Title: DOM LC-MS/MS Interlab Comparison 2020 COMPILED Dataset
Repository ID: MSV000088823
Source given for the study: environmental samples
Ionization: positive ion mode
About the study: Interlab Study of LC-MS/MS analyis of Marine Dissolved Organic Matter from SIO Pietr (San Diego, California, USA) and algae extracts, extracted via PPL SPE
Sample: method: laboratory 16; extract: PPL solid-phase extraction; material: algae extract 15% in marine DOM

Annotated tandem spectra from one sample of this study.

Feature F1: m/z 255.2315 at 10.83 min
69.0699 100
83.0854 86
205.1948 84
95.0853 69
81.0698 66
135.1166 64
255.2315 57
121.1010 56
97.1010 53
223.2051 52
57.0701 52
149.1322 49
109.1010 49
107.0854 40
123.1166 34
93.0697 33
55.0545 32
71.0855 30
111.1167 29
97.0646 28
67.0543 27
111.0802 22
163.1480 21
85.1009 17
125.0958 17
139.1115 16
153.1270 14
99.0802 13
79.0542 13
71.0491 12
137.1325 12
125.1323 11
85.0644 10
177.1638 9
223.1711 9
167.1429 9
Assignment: Likely formula C16H30O2 ([M+H]+, ion C16H31O2+). Class: Fatty Acyls. (p = 0.70).
Peak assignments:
55.0545 = C4H7+
57.0701 = C4H9+
67.0543 = C5H7+
69.0699 = C5H9+
71.0491 = C4H7O+
71.0855 = C5H11+
79.0542 = C6H7+
81.0698 = C6H9+
83.0854 = C6H11+
85.0644 = C5H9O+
85.1009 = C6H13+
93.0697 = C7H9+
95.0853 = C7H11+
97.0646 = C6H9O+
97.1010 = C7H13+
99.0802 = C6H11O+
107.0854 = C8H11+
109.1010 = C8H13+
111.0802 = C7H11O+
111.1167 = C8H15+
121.1010 = C9H13+
123.1166 = C9H15+
125.0958 = C8H13O+
125.1323 = C9H17+
135.1166 = C10H15+
137.1325 = C10H17+
139.1115 = C9H15O+
153.1270 = C10H17O+
167.1429 = C11H19O+ loss of C5H12O
177.1638 = C13H21+ loss of C3H10O2
205.1948 = C15H25+ loss of CH6O2
223.2051 = C15H27O+ loss of CH4O
255.2315 = precursor
Possible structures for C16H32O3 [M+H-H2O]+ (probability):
methyl 10-hydroxypentadecanoate, CCCCCC(O)CCCCCCCCC(=O)OC: 0.06
methyl 8-hydroxypentadecanoate, CCCCCCCC(O)CCCCCCC(=O)OC: 0.05
methyl 7-hydroxypentadecanoate, CCCCCCCCC(O)CCCCCC(=O)OC: 0.05
methyl 9-hydroxypentadecanoate, CCCCCCC(O)CCCCCCCC(=O)OC: 0.05
other: 0.79

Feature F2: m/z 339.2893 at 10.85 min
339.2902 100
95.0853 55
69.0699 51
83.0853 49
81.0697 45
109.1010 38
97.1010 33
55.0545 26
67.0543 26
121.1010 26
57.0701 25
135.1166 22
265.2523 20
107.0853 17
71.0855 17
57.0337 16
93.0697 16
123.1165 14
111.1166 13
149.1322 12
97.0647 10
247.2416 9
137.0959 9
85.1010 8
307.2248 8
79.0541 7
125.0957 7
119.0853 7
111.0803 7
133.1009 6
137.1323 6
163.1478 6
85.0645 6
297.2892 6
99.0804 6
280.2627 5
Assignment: The ion is C21H39O3+. Class: Glycerolipids. (p = 1.00).
Peak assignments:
55.0545 = C4H7+
57.0337 = C3H5O+
57.0701 = C4H9+
67.0543 = C5H7+
69.0699 = C5H9+
71.0855 = C5H11+
79.0541 = C6H7+
81.0697 = C6H9+
83.0853 = C6H11+
85.0645 = C5H9O+
85.1010 = C6H13+
93.0697 = C7H9+
95.0853 = C7H11+
97.0647 = C6H9O+
97.1010 = C7H13+
99.0804 = C6H11O+
107.0853 = C8H11+
109.1010 = C8H13+
111.0803 = C7H11O+
111.1166 = C8H15+
119.0853 = C9H11+
121.1010 = C9H13+
123.1165 = C9H15+
125.0957 = C8H13O+
133.1009 = C10H13+
135.1166 = C10H15+
137.0959 = C9H13O+
137.1323 = C10H17+
149.1322 = C11H17+
163.1478 = C12H19+
247.2416 = C18H31+ loss of C3H8O3
265.2523 = C18H33O+ loss of C3H6O2
339.2902 = precursor

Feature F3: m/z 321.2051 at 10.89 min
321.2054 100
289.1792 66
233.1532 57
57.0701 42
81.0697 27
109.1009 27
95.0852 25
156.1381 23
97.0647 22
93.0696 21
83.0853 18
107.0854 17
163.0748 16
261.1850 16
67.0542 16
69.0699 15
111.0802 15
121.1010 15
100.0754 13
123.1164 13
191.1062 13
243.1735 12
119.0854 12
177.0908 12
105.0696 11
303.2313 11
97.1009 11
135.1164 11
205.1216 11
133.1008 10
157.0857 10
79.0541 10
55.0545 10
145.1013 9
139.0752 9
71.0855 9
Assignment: The ion is C19H29O4+. (p = 1.00).
Peak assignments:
55.0545 = C4H7+
57.0701 = C4H9+
67.0542 = C5H7+
69.0699 = C5H9+
71.0855 = C5H11+
79.0541 = C6H7+
81.0697 = C6H9+
83.0853 = C6H11+
93.0696 = C7H9+
95.0852 = C7H11+
97.0647 = C6H9O+
97.1009 = C7H13+
105.0696 = C8H9+
107.0854 = C8H11+
109.1009 = C8H13+
111.0802 = C7H11O+
119.0854 = C9H11+
121.1010 = C9H13+
123.1164 = C9H15+
133.1008 = C10H13+
135.1164 = C10H15+
139.0752 = C8H11O2+
145.1013 = C11H13+
157.0857 = C8H13O3+
163.0748 = C10H11O2+
177.0908 = C11H13O2+
191.1062 = C12H15O2+
205.1216 = C13H17O2+
233.1532 = C15H21O2+ loss of C4H8O2
243.1735 = C17H23O+ loss of C2H6O3
261.1850 = C17H25O2+ loss of C2H4O2
289.1792 = C18H25O3+ loss of CH4O
321.2054 = precursor

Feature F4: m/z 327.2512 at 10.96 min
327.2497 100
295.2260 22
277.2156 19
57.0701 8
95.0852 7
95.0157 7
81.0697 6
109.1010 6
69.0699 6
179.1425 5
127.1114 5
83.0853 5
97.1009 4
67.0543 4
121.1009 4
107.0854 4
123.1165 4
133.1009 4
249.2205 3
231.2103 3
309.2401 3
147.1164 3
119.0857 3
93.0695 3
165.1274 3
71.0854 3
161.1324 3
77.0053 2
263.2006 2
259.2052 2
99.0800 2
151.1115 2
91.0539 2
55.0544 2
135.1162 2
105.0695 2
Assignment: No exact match. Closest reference: FA 18:1;O methyl ester ([M+H-H2O]+ 295.2632), shifted by +31.9898 (+O2). Ion formula C19H35O4+. Probably two more oxygens; the site is not known. Treat the relationship as a lead only.
Peak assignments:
55.0544 = C4H7+
57.0701 = C4H9+
67.0543 = C5H7+
69.0699 = C5H9+
71.0854 = C5H11+
81.0697 = C6H9+
83.0853 = C6H11+
91.0539 = C7H7+
93.0695 = C7H9+
95.0852 = C7H11+
97.1009 = C7H13+
105.0695 = C8H9+
107.0854 = C8H11+
109.1010 = C8H13+
119.0857 = C9H11+
121.1009 = C9H13+
123.1165 = C9H15+
133.1009 = C10H13+
135.1162 = C10H15+
147.1164 = C11H15+
151.1115 = C10H15O+
161.1324 = C12H17+
165.1274 = C11H17O+
179.1425 = C12H19O+
277.2156 = C18H29O2+ loss of CH6O2
295.2260 = C18H31O3+ loss of CH4O
327.2497 = precursor

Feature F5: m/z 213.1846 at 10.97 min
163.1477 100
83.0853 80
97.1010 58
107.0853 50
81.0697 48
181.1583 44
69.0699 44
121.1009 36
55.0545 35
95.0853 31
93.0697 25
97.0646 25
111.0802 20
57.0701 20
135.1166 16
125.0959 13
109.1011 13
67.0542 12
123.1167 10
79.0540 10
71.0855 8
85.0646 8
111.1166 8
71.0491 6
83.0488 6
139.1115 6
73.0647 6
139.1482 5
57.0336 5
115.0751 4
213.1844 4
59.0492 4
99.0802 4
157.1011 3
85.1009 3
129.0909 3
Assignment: The ion is C13H25O2+. (p = 1.00).
Peak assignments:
55.0545 = C4H7+
57.0336 = C3H5O+
57.0701 = C4H9+
67.0542 = C5H7+
69.0699 = C5H9+
71.0491 = C4H7O+
71.0855 = C5H11+
73.0647 = C4H9O+
79.0540 = C6H7+
81.0697 = C6H9+
83.0488 = C5H7O+
83.0853 = C6H11+
85.0646 = C5H9O+
93.0697 = C7H9+
95.0853 = C7H11+
97.0646 = C6H9O+
97.1010 = C7H13+
107.0853 = C8H11+
109.1011 = C8H13+
111.0802 = C7H11O+
111.1166 = C8H15+
115.0751 = C6H11O2+ loss of C7H14
123.1167 = C9H15+ loss of C4H10O2
125.0959 = C8H13O+ loss of C5H12O
135.1166 = C10H15+ loss of C3H10O2
139.1115 = C9H15O+ loss of C4H10O
139.1482 = C10H19+ loss of C3H6O2
163.1477 = C12H19+ loss of CH6O2
181.1583 = C12H21O+ loss of CH4O
213.1844 = precursor

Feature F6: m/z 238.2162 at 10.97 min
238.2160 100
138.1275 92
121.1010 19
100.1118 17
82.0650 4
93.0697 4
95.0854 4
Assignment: The ion is C15H28NO+. (p = 1.00).
Peak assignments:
100.1118 = C6H14N+
121.1010 = C9H13+
138.1275 = C9H16N+
238.2160 = precursor

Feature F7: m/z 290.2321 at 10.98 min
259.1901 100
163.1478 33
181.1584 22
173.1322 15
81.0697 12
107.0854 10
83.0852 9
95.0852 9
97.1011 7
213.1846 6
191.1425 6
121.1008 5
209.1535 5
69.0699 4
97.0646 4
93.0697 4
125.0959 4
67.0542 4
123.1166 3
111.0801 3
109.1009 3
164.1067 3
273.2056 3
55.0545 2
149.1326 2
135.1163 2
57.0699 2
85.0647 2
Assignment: The ion is C15H32NO4+. Class: Fatty Acyls. (p = 1.00).
Peak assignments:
69.0699 = C5H9+
81.0697 = C6H9+
83.0852 = C6H11+
95.0852 = C7H11+
97.1011 = C7H13+
107.0854 = C8H11+
121.1008 = C9H13+
163.1478 = C12H19+
173.1322 = C13H17+
181.1584 = C12H21O+
191.1425 = C13H19O+ loss of C2H13NO3
209.1535 = C13H21O2+ loss of C2H11NO2
213.1846 = C13H25O2+ loss of C2H7NO2
259.1901 = C14H27O4+ loss of CH5N

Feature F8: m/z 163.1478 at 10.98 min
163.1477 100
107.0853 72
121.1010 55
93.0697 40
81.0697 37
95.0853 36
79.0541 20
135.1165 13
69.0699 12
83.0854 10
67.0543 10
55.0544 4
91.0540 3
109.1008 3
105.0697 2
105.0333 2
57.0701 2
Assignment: The ion is C12H19+. (p = 0.99).
Peak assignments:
55.0544 = C4H7+
67.0543 = C5H7+ loss of C7H12
69.0699 = C5H9+ loss of C7H10
79.0541 = C6H7+ loss of C6H12
81.0697 = C6H9+ loss of C6H10
83.0854 = C6H11+ loss of C6H8
91.0540 = C7H7+ loss of C5H12
93.0697 = C7H9+ loss of C5H10
95.0853 = C7H11+ loss of C5H8
107.0853 = C8H11+ loss of C4H8
121.1010 = C9H13+ loss of C3H6
135.1165 = C10H15+ loss of C2H4
163.1477 = precursor

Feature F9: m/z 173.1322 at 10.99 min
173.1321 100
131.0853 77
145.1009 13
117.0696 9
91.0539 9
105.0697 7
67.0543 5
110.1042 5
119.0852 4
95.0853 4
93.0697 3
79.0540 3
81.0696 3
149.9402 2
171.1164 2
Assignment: The ion is C13H17+. (p = 0.99).
Peak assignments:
67.0543 = C5H7+
79.0540 = C6H7+ loss of C7H10
81.0696 = C6H9+ loss of C7H8
91.0539 = C7H7+ loss of C6H10
93.0697 = C7H9+ loss of C6H8
95.0853 = C7H11+ loss of C6H6
105.0697 = C8H9+ loss of C5H8
117.0696 = C9H9+ loss of C4H8
119.0852 = C9H11+ loss of C4H6
131.0853 = C10H11+ loss of C3H6
145.1009 = C11H13+ loss of C2H4
173.1321 = precursor

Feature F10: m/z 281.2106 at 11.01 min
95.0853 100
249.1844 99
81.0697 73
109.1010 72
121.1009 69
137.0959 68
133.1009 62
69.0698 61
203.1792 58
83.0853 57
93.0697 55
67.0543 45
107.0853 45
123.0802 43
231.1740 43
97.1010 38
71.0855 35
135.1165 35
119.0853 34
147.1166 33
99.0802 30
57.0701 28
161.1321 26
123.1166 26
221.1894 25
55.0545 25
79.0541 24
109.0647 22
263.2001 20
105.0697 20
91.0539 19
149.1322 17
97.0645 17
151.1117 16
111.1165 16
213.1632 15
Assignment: Level 3: related to FA 18:3;O, with -CH2 (-14.0157 Da). Likely C17H28O3, observed as [M+H]+. Most simply one CH2 fewer (demethylated form or lower homolog), position undetermined. Treat the relationship as a lead only.
Peak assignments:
55.0545 = C4H7+
57.0701 = C4H9+
67.0543 = C5H7+
69.0698 = C5H9+
71.0855 = C5H11+
79.0541 = C6H7+
81.0697 = C6H9+
83.0853 = C6H11+
91.0539 = C7H7+
93.0697 = C7H9+
95.0853 = C7H11+
97.0645 = C6H9O+
97.1010 = C7H13+
99.0802 = C6H11O+
105.0697 = C8H9+
107.0853 = C8H11+
109.0647 = C7H9O+
109.1010 = C8H13+
119.0853 = C9H11+
121.1009 = C9H13+
123.0802 = C8H11O+
123.1166 = C9H15+
133.1009 = C10H13+
135.1165 = C10H15+
137.0959 = C9H13O+
147.1166 = C11H15+
149.1322 = C11H17+
151.1117 = C10H15O+
161.1321 = C12H17+
263.2001 = C17H27O2+ loss of H2O

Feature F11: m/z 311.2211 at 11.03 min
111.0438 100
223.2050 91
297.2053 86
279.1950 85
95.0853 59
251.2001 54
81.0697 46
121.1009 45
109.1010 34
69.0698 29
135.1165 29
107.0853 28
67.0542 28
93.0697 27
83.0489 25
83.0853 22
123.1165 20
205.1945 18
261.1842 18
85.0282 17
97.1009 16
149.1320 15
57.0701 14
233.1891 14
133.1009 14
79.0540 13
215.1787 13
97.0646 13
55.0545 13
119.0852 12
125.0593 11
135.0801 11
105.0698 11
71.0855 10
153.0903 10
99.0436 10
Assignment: The ion is C18H31O4+. (p = 1.00).
Peak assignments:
55.0545 = C4H7+
57.0701 = C4H9+
67.0542 = C5H7+
69.0698 = C5H9+
71.0855 = C5H11+
79.0540 = C6H7+
81.0697 = C6H9+
83.0489 = C5H7O+
83.0853 = C6H11+
85.0282 = C4H5O2+
93.0697 = C7H9+
95.0853 = C7H11+
97.0646 = C6H9O+
97.1009 = C7H13+
99.0436 = C5H7O2+
105.0698 = C8H9+
107.0853 = C8H11+
109.1010 = C8H13+
111.0438 = C6H7O2+
119.0852 = C9H11+
121.1009 = C9H13+
123.1165 = C9H15+
125.0593 = C7H9O2+
133.1009 = C10H13+
135.0801 = C9H11O+
135.1165 = C10H15+
149.1320 = C11H17+
153.0903 = C9H13O2+
205.1945 = C15H25+
215.1787 = C16H23+ loss of C2H8O4
223.2050 = C15H27O+ loss of C3H4O3
233.1891 = C16H25O+ loss of C2H6O3
251.2001 = C16H27O2+ loss of C2H4O2
261.1842 = C17H25O2+ loss of CH6O2
279.1950 = C17H27O3+ loss of CH4O
297.2053 = C17H29O4+ loss of CH2

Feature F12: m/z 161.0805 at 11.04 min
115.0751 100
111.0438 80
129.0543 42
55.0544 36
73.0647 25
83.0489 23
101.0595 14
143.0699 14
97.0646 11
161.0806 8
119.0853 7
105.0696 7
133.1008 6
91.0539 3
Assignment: The ion is C7H13O4+. (p = 1.00).
Peak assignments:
55.0544 = C4H7+
73.0647 = C4H9O+ loss of C3H4O3
83.0489 = C5H7O+ loss of C2H6O3
97.0646 = C6H9O+ loss of CH2O2 + H2O
101.0595 = C5H9O2+ loss of C2H4O2
111.0438 = C6H7O2+ loss of CH6O2
115.0751 = C6H11O2+ loss of CH2O2
129.0543 = C6H9O3+ loss of CH4O
143.0699 = C7H11O3+ loss of H2O
161.0806 = precursor

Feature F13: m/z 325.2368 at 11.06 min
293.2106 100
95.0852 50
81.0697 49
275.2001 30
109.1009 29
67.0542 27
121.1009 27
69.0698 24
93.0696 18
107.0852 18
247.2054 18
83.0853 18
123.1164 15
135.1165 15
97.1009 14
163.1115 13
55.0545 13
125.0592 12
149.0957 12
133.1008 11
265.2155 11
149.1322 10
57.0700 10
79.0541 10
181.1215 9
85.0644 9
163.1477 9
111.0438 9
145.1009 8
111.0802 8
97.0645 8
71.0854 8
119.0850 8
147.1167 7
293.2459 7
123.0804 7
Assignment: The ion is C19H33O4+. (p = 1.00).
Peak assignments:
55.0545 = C4H7+
57.0700 = C4H9+
67.0542 = C5H7+
69.0698 = C5H9+
71.0854 = C5H11+
79.0541 = C6H7+
81.0697 = C6H9+
83.0853 = C6H11+
85.0644 = C5H9O+
93.0696 = C7H9+
95.0852 = C7H11+
97.0645 = C6H9O+
97.1009 = C7H13+
107.0852 = C8H11+
109.1009 = C8H13+
111.0438 = C6H7O2+
111.0802 = C7H11O+
119.0850 = C9H11+
121.1009 = C9H13+
123.0804 = C8H11O+
123.1164 = C9H15+
125.0592 = C7H9O2+
133.1008 = C10H13+
135.1165 = C10H15+
145.1009 = C11H13+
147.1167 = C11H15+
149.0957 = C10H13O+
149.1322 = C11H17+
163.1115 = C11H15O+
163.1477 = C12H19+
181.1215 = C11H17O2+
247.2054 = C17H27O+ loss of C2H6O3
265.2155 = C17H29O2+ loss of C2H4O2
275.2001 = C18H27O2+ loss of CH6O2
293.2106 = C18H29O3+ loss of CH4O

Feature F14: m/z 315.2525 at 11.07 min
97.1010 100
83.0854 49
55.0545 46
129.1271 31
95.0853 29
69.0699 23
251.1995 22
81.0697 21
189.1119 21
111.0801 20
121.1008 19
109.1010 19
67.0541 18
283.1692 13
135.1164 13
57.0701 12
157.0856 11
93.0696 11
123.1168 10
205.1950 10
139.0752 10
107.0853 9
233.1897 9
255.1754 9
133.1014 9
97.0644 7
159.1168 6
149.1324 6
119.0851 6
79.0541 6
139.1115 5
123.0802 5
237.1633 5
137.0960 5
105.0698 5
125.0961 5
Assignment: Likely formula C18H34O4 ([M+H]+, ion C18H35O4+). (p = 0.98).
Peak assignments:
55.0545 = C4H7+
57.0701 = C4H9+
67.0541 = C5H7+
69.0699 = C5H9+
79.0541 = C6H7+
81.0697 = C6H9+
83.0854 = C6H11+
93.0696 = C7H9+
95.0853 = C7H11+
97.0644 = C6H9O+
97.1010 = C7H13+
105.0698 = C8H9+
107.0853 = C8H11+
109.1010 = C8H13+
111.0801 = C7H11O+
119.0851 = C9H11+
121.1008 = C9H13+
123.0802 = C8H11O+
123.1168 = C9H15+
125.0961 = C8H13O+
129.1271 = C8H17O+
133.1014 = C10H13+
135.1164 = C10H15+
137.0960 = C9H13O+
139.0752 = C8H11O2+
139.1115 = C9H15O+
149.1324 = C11H17+
157.0856 = C8H13O3+
159.1168 = C12H15+
189.1119 = C9H17O4+
205.1950 = C15H25+
233.1897 = C16H25O+ loss of C2H10O3
251.1995 = C16H27O2+ loss of C2H8O2

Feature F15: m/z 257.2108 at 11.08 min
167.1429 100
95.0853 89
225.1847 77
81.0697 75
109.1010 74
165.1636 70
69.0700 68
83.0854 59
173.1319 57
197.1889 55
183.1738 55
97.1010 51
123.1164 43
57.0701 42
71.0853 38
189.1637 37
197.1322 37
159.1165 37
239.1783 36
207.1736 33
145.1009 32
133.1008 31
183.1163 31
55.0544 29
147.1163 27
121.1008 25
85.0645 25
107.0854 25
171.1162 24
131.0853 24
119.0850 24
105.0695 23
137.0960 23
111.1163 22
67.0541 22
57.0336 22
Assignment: The ion is C15H29O3+. (p = 1.00).
Peak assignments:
55.0544 = C4H7+
57.0336 = C3H5O+
57.0701 = C4H9+
67.0541 = C5H7+
69.0700 = C5H9+
71.0853 = C5H11+
81.0697 = C6H9+
83.0854 = C6H11+
85.0645 = C5H9O+
95.0853 = C7H11+
97.1010 = C7H13+
105.0695 = C8H9+
107.0854 = C8H11+
109.1010 = C8H13+
111.1163 = C8H15+
119.0850 = C9H11+
121.1008 = C9H13+
123.1164 = C9H15+
131.0853 = C10H11+
133.1008 = C10H13+
137.0960 = C9H13O+
159.1165 = C12H15+ loss of C3H14O3
165.1636 = C12H21+ loss of C3H8O3
167.1429 = C11H19O+ loss of C4H10O2
173.1319 = C13H17+ loss of C2H12O3
183.1738 = C12H23O+ loss of C3H6O2
189.1637 = C14H21+ loss of CH8O3
197.1889 = C13H25O+ loss of C2H4O2
207.1736 = C14H23O+ loss of CH6O2
225.1847 = C14H25O2+ loss of CH4O

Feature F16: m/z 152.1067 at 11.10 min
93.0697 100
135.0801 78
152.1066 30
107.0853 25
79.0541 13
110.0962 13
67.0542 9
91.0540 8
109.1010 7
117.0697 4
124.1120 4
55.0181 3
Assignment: The ion is C9H14NO+. (p = 1.00).
Peak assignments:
67.0542 = C5H7+ loss of C4H7NO
79.0541 = C6H7+ loss of C3H7NO
91.0540 = C7H7+ loss of C2H7NO
93.0697 = C7H9+ loss of C2H5NO
107.0853 = C8H11+ loss of CH3NO
109.1010 = C8H13+ loss of HNCO
110.0962 = C7H12N+ loss of C2H2O
117.0697 = C9H9+ loss of H2O + NH3
135.0801 = C9H11O+ loss of NH3
152.1066 = precursor

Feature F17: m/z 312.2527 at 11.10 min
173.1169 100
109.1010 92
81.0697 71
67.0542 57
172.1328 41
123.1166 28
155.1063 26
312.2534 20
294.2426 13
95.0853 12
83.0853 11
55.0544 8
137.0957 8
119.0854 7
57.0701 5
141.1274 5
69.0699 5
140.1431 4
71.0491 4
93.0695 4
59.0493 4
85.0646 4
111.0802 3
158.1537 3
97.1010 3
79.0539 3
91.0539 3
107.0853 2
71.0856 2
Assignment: The ion is C18H34NO3+. (p = 0.95).
Peak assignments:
55.0544 = C4H7+
57.0701 = C4H9+
59.0493 = C3H7O+
67.0542 = C5H7+
69.0699 = C5H9+
71.0491 = C4H7O+
81.0697 = C6H9+
83.0853 = C6H11+
93.0695 = C7H9+
95.0853 = C7H11+
109.1010 = C8H13+
119.0854 = C9H11+
123.1166 = C9H15+
137.0957 = C9H13O+
140.1431 = C9H18N+
141.1274 = C9H17O+
155.1063 = C9H15O2+
172.1328 = C9H18NO2+
173.1169 = C9H17O3+
294.2426 = C18H32NO2+ loss of H2O
312.2534 = precursor

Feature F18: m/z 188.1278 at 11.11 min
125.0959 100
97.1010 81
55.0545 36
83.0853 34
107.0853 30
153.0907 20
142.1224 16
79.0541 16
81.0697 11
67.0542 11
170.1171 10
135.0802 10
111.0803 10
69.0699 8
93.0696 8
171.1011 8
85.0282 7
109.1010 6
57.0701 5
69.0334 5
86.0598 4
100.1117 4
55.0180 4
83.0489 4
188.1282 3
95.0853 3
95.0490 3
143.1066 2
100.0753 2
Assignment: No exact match. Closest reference: Azelaic acid, O=C(O)CCCCCCCC(=O)O ([M+H]+ 189.1121), shifted by -0.9840 (+HN -O). Likely C9H17NO3, observed as [M+H]+. Suggests O replaced by NH (such as acid to amide). Treat the relationship as a lead only.
Peak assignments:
55.0180 = C3H3O+
55.0545 = C4H7+
67.0542 = C5H7+
69.0334 = C4H5O+
69.0699 = C5H9+
79.0541 = C6H7+
81.0697 = C6H9+
83.0489 = C5H7O+
83.0853 = C6H11+
85.0282 = C4H5O2+
86.0598 = C4H8NO+
93.0696 = C7H9+ loss of C2H9NO3
97.1010 = C7H13+ loss of C2H5NO3
100.1117 = C6H14N+ loss of C3H4O3
107.0853 = C8H11+ loss of CH7NO3
109.1010 = C8H13+ loss of CH5NO3
111.0803 = C7H11O+ loss of C2H7NO2
125.0959 = C8H13O+ loss of CH5NO2
135.0802 = C9H11O+ loss of 2 H2O + NH3
142.1224 = C8H16NO+ loss of CH2O2
143.1066 = C8H15O2+ loss of CH3NO
153.0907 = C9H13O2+ loss of H2O + NH3
170.1171 = C9H16NO2+ loss of H2O
171.1011 = C9H15O3+ loss of NH3
188.1282 = precursor
